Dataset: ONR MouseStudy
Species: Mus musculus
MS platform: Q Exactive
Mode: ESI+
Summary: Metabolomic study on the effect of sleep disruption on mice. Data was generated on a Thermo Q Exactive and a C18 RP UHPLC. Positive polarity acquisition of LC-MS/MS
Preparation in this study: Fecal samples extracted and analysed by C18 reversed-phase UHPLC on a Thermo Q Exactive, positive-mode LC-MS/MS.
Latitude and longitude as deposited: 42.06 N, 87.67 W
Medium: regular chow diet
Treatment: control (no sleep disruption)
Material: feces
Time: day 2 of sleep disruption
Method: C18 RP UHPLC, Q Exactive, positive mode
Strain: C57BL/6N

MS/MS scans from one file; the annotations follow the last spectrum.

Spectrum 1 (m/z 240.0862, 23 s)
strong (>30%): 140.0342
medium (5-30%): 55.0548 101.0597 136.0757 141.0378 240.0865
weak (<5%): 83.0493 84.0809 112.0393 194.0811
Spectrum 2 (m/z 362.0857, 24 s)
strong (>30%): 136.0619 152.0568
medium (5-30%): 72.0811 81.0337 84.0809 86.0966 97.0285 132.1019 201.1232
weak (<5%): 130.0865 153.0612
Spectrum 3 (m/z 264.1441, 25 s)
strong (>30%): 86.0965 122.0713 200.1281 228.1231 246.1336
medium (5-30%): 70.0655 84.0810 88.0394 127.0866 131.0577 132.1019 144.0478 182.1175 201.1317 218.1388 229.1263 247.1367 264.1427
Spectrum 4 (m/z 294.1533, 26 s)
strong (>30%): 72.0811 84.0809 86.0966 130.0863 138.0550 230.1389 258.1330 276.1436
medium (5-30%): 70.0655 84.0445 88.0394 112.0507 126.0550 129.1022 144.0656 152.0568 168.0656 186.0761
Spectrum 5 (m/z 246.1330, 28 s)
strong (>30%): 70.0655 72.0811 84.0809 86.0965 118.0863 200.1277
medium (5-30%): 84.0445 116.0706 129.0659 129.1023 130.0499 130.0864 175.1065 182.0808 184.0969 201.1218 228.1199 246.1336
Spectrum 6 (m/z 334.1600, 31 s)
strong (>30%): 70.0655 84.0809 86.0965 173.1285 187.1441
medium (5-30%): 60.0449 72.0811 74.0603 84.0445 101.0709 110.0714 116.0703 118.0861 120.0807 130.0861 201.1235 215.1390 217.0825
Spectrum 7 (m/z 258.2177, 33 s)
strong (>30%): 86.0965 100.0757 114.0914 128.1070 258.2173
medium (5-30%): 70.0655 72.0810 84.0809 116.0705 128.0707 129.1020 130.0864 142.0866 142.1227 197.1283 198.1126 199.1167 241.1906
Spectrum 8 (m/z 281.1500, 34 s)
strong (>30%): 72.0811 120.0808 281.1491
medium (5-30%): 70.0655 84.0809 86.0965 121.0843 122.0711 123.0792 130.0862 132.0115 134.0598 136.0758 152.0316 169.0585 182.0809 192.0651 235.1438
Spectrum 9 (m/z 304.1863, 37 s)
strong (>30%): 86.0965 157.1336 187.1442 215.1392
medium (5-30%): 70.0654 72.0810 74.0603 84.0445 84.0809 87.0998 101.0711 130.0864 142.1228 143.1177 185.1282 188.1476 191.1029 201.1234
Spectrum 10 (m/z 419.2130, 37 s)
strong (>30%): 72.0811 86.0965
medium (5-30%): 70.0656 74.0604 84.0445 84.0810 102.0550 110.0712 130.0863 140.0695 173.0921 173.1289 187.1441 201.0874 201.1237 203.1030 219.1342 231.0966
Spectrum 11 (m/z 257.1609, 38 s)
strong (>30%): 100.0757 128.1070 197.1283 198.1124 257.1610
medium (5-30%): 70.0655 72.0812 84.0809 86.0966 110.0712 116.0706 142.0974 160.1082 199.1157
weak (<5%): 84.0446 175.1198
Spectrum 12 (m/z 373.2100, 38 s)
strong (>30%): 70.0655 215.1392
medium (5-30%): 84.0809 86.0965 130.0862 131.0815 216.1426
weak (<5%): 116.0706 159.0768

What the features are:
1 (240.0862): C11H14NO5+; most likely C11H13NO5 as [M+H]+. No structure assigned.
2 (362.0857): Main product ions: 152.0568 C5H6N5O+, 136.0619 C5H6N5+, 86.0966 C5H12N+. Best ion formula, uncertain: C11H17N5O7P+.
Chance of each structure for C11H16N5O7P [M+H]+: 0.30 COP(=O)(O)OC1C(CO)OC(n2cnc3c(N)ncnc32)C1O; 0.03 COP(=O)(O)OCC1OC(n2cnc3c(N)ncnc32)C(O)C1O; 0.67 none of these
3 (264.1441): C11H22NO6+; most likely C11H21NO6 as [M+H]+. No structure assigned.
Chance of each structure for C11H21NO6 [M+H]+: 0.19 CC(C)CC(NCC(=O)C(O)C(O)CO)C(=O)O; 0.06 CC(C)CC(NCC1(O)OCC(O)C1O)C(=O)O (in silico); 0.75 none of these
4 (294.1533): C12H24NO7+; most likely C12H23NO7 as [M+H]+. No structure assigned.
5 (246.1330): C11H20NO5+; most likely C11H19NO5 as [M+H]+. No structure assigned. Likely class: Carboxylic acids and derivatives.
6 (334.1600): C13H24N3O7+; most likely C13H23N3O7 as [M+H]+. No structure assigned.
7 (258.2177): C13H28N3O2+; most likely C13H27N3O2 as [M+H]+. No structure assigned. Likely class: Carboxylic acids and derivatives.
8 (281.1500): Fragments: 235.1438 C13H19N2O2+, 120.0808 C8H10N+, 86.0965 C5H12N+, 84.0809 C5H10N+, 72.0811 C4H10N+, 70.0655 C4H8N+. C14H21N2O4+; most likely C14H20N2O4 as [M+H]+. No structure assigned.
Chance of each structure for C14H20N2O4 [M+H]+: 0.17 Val-Tyr, CC(C)C(N)C(=O)NC(Cc1ccc(O)cc1)C(=O)O; 0.04 Tyrosyl-Valine, CC(C)C(NC(=O)C(N)Cc1ccc(O)cc1)C(=O)O; 0.79 none of these
9 (304.1863): C13H26N3O5+; most likely C13H25N3O5 as [M+H]+. No structure assigned.
Chance of each structure for C13H25N3O5 [M+H]+: 0.24 Ile-Ala-Thr, CCC(C)C(N)C(=O)NC(C)C(=O)NC(C(=O)O)C(C)O; 0.06 Leu-Ala-Thr, CC(C)CC(N)C(=O)NC(C)C(=O)NC(C(=O)O)C(C)O; 0.70 none of these
10 (419.2130): C17H31N4O8+; most likely C17H30N4O8 as [M+H]+. No structure assigned.
11 (257.1609): C11H21N4O3+; most likely C11H20N4O3 as [M+H]+. No structure assigned.
Chance of each structure for C11H20N4O3 [M+H]+: 0.15 N=C(N)NCCCCC(=O)N1CCCC1C(=O)O (in silico); 0.85 none of these
12 (373.2100): C16H29N4O6+; most likely C16H28N4O6 as [M+H]+. No structure assigned. Likely class: Polypeptides.
Chance of each structure for C16H28N4O6 [M+H]+: 0.06 CC(NC(=O)C(N)CO)C(=O)N1CCCC1C(=O)NC(C(=O)O)C(C)C (in silico); 0.06 CC(N)C(=O)NC(CO)C(=O)N1CCCC1C(=O)NC(C(=O)O)C(C)C (in silico); 0.88 none of these
